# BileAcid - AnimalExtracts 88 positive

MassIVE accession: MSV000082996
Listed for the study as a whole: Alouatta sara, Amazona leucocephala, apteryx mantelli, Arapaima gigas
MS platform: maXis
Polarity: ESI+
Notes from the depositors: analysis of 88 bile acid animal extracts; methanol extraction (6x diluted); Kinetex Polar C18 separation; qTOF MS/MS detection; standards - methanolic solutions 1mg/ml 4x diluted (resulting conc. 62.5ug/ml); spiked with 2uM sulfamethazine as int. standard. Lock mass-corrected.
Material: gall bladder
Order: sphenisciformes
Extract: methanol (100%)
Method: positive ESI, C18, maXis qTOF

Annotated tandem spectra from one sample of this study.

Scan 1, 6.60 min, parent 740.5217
strong (>30%): 313.273 [C19H37O3+] 599.504 [C39H67O4+] 600.508
medium (5-30%): 95.085 [C7H11+] 119.086 131.087 133.100 [C10H13+] 184.071 203.179 [C15H23+] 239.237 [C16H31O+] 269.225 [C20H29+] 314.276 330.280 361.273 [C23H37O3+] 367.280 601.516 [C39H69O4+]
weak (<5%): 159.113 175.148 [C13H19+]
Annotation: Composition C41H75NO8P+; not identified further. Class: Glycerophospholipids.

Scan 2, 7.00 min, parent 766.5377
strong (>30%): 339.288 [C21H39O3+] 623.499 [C34H72O7P+] 624.506 625.518 [C41H69O4+] 626.525 [C37H73NO4P+] 766.532 [precursor]
medium (5-30%): 135.115 145.102 [C11H13+] 184.074 [C5H15NO4P+] 203.181 221.224 239.237 [C16H31O+] 265.255 313.275 [C22H35N+•] 340.291 354.279 [C24H36NO+] 622.494 [C37H69NO4P+] 627.532 [C41H71O4+]
Annotation: Composition C43H77NO8P+; not identified further. Class: Glycerophospholipids.

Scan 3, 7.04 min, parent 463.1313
strong (>30%): 223.064 225.042 299.062
medium (5-30%): 164.983 [C2H4F3O3S+] 167.053 182.952 184.943 207.031 224.067 226.044 227.038 281.053 283.027 285.007 300.062 301.058 [C16H8F3N2O+] 303.024 [C14H8FN2O3S+]
weak (<5%): 111.118
Annotation: Composition C23H22F3N2O3S+; not identified further.

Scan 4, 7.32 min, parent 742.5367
strong (>30%): 313.274 [C19H37O3+] 599.504 [C39H67O4+] 600.508 601.518 [C39H69O4+] 602.525 [C35H73NO4P+]
medium (5-30%): 95.086 [C7H11+] 109.102 [C8H13+] 164.008 184.073 [C5H15NO4P+] 203.179 [C15H23+] 239.237 [C16H31O+] 263.235 265.250 314.279 330.279 [C22H36NO+] 603.529
weak (<5%): 306.281 598.487
Annotation: Composition C41H77NO8P+; not identified further. Class: Glycerophospholipids.

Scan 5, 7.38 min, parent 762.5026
strong (>30%): 184.073 [C5H15NO4P+]
medium (5-30%): 164.007 185.077 623.506 624.499 [C40H66NO4+] 625.517 [C41H69O4+] 760.485
weak (<5%): 120.965 186.075 313.269 341.300 575.498 576.505 621.472 622.485
Annotation: Level 4: C43H73NO8P+.

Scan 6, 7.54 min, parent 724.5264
strong (>30%): 361.274 [C23H37O3+]
medium (5-30%): 107.084 129.066 146.981 163.143 184.071 203.180 [C15H23+] 261.257 [C19H33+] 266.284 [C18H36N+] 269.229 279.269 284.297 362.274 364.265 542.492 [C36H64NO2+] 543.492 [C40H63+] 666.478 667.485
Annotation: Composition C41H75NO7P+; not identified further. Class: Glycerophospholipids.

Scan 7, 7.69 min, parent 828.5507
strong (>30%): 146.982 [C2H5NaO4P+] 184.072 645.484 646.488 769.478 [C43H71NaO8P+ (C3H9N lost)] 828.549 [precursor]
medium (5-30%): 623.500 624.506 647.491 770.481
weak (<5%): 164.991 441.234 513.234 625.515 771.486
Annotation: Composition C46H80NNaO8P+; not identified further. Class: Glycerophospholipids.

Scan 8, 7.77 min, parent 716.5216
strong (>30%): 575.503 [C37H67O4+] 576.507
medium (5-30%): 184.072 [C5H15NO4P+] 239.238 263.236 [C18H31O+] 306.280 [C20H36NO+] 577.510
weak (<5%): 95.086 313.273 [C19H37O3+] 337.271
Annotation: Composition C39H75NO8P+; not identified further. Class: Glycerophospholipids.

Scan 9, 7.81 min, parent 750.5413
strong (>30%): 184.073 [C5H15NO4P+] 613.520 [C40H69O4+]
medium (5-30%): 185.074 203.177 327.289 [C20H39O3+] 361.273 [C23H37O3+] 390.272
weak (<5%): 186.078 189.126 292.298 362.282 385.262 387.286 391.298 [C28H39O+] 569.463 609.513 693.461
Annotation: Composition C43H77NO7P+; not identified further. Class: Glycerophospholipids.

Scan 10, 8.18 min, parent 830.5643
strong (>30%): 184.073
medium (5-30%): 146.982 [C2H5NaO4P+] 645.485 646.487 647.501 648.503 769.477 771.492 [C43H73NaO8P+ (C3H9N lost)] 772.492 830.569 [precursor]
weak (<5%): 185.076 623.506 625.523 770.482 828.550
Annotation: Composition C46H82NNaO8P+; not identified further. Class: Glycerophospholipids.

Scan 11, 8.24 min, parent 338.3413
strong (>30%): 95.086 [C7H11+] 97.102 [C7H13+] 100.076 [C5H10NO+] 107.085 [C8H11+] 109.101 [C8H13+] 111.081 111.116 [C8H15+] 114.091 [C6H12NO+] 121.101 [C9H13+] 128.107 [C7H14NO+] 135.116 [C10H15+] 139.111 [C9H15O+] 149.133 [C11H17+] 177.163 [C13H21+] 296.331 [C20H42N+ (C2H2O lost)] 303.304 [C22H39+ (H2O + NH3 lost)] 321.315 [C22H41O+ (NH3 lost)] 338.342 [precursor]
Annotation: Tentative: FA 22:1 amide (C22H43NO, [M+H]+). Belongs to fatty acid amide.

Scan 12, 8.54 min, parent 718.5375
strong (>30%): 577.518 [C37H69O4+] 578.521
medium (5-30%): 109.102 [C8H13+] 184.073 [C5H15NO4P+] 239.238 265.251 [C18H33O+] 313.274 [C19H37O3+] 339.290 [C21H39O3+] 575.507 576.502
weak (<5%): 121.101 135.116 [C10H15+] 308.296
Annotation: Composition C39H77NO8P+; not identified further. Class: Glycerophospholipids.

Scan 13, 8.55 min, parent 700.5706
strong (>30%): 184.072 264.268 [C18H34N+]
medium (5-30%): 252.268 [C17H34N+] 265.273 282.280 520.509 [C34H66NO2+]
weak (<5%): 337.270
Annotation: hexosylceramide; HexCer 18:1;O2/16:0; C40H77NO8; [M+H]+.

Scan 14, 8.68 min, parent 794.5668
strong (>30%): 184.072 [C5H15NO4P+]
medium (5-30%): 164.010 [C4H7NO4P+] 651.533 652.539 653.548 654.550 780.558 791.537
weak (<5%): 367.324 597.488 650.513 655.549 737.467 748.504 758.560 781.565 790.528 792.556
Annotation: Composition C45H81NO8P+; not identified further. Class: Glycerophospholipids.

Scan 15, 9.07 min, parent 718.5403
strong (>30%): 184.073 [C5H15NO4P+] 577.517 [C37H69O4+] 578.522
medium (5-30%): 111.116 [C8H15+] 167.054 237.076 [C12H13O5+] 265.253 [C18H33O+] 282.273 301.069 306.275 308.295 [C20H38NO+] 355.070 356.072 359.026 497.288 575.498 576.515 579.522
Annotation: Composition C39H77NO8P+; not identified further. Class: Glycerophospholipids.

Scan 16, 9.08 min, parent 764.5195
strong (>30%): 184.073 [C5H15NO4P+]
medium (5-30%): 185.076 186.077 627.533 [C41H71O4+]
weak (<5%): 164.008 341.305 [C21H41O3+] 623.505
Annotation: Composition C43H75NO8P+; not identified further. Class: Glycerophospholipids.

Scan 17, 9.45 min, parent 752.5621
strong (>30%): 184.073 [C5H15NO4P+]
medium (5-30%): 135.118 203.179 [C15H23+] 264.276 282.289 361.273 [C23H37O3+] 362.274
weak (<5%): 146.981 147.117 [C11H15+] 241.214 294.311 325.228 392.303
Annotation: Composition C43H79NO7P+; not identified further. Class: Glycerophospholipids.

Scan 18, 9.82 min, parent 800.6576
strong (>30%): 264.268 [C18H34N+]
medium (5-30%): 184.073 [C9H12O4+•] 252.269 [C17H34N+] 265.272 282.278 [C18H36NO+] 559.522 602.583 603.594 604.595 620.596 [C40H78NO3+]
weak (<5%): 185.083 266.281 590.594 621.486 782.647
Annotation: Likely formula C46H89NO9 ([M+H]+, ion C46H90NO9+).

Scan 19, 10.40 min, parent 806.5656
strong (>30%): 184.073 [C5H15NO4P+]
medium (5-30%): 146.981 185.075 621.483 [C34H70O7P+] 623.500 624.508 747.487 806.570 [precursor]
weak (<5%): 599.508 622.488 745.478 804.538
Annotation: Likely formula C46H80NO8P ([M+H]+, ion C46H81NO8P+). Class: Glycerophospholipids.

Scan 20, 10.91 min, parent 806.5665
strong (>30%): 146.981 184.073 [C5H15NO4P+]
medium (5-30%): 125.001 185.078 600.511 [C35H71NO4P+] 601.516 [C39H69O4+] 621.479 622.494 [C37H69NO4P+] 623.493 624.496 745.484 747.494 [C43H72O8P+ (C3H9N lost)] 748.509 804.549 806.574 [precursor]
weak (<5%): 132.986 313.274 [C19H37O3+] 465.238 [C25H38O6P+]
Annotation: Likely formula C46H80NO8P ([M+H]+, ion C46H81NO8P+). Class: Glycerophospholipids.

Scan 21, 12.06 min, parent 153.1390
strong (>30%): 153.138 [precursor]
medium (5-30%): 96.081 [C6H10N+ (C3H7N lost)] 111.091 [C6H11N2+ (C3H6 lost)] 123.093 125.107 [C7H13N2+ (C2H4 lost)]
weak (<5%): 98.083 109.076 [C6H9N2+ (C3H8 lost)] 112.100 137.104 138.085 151.087
Annotation: Composition C9H17N2+; not identified further. Class: Azepanes.
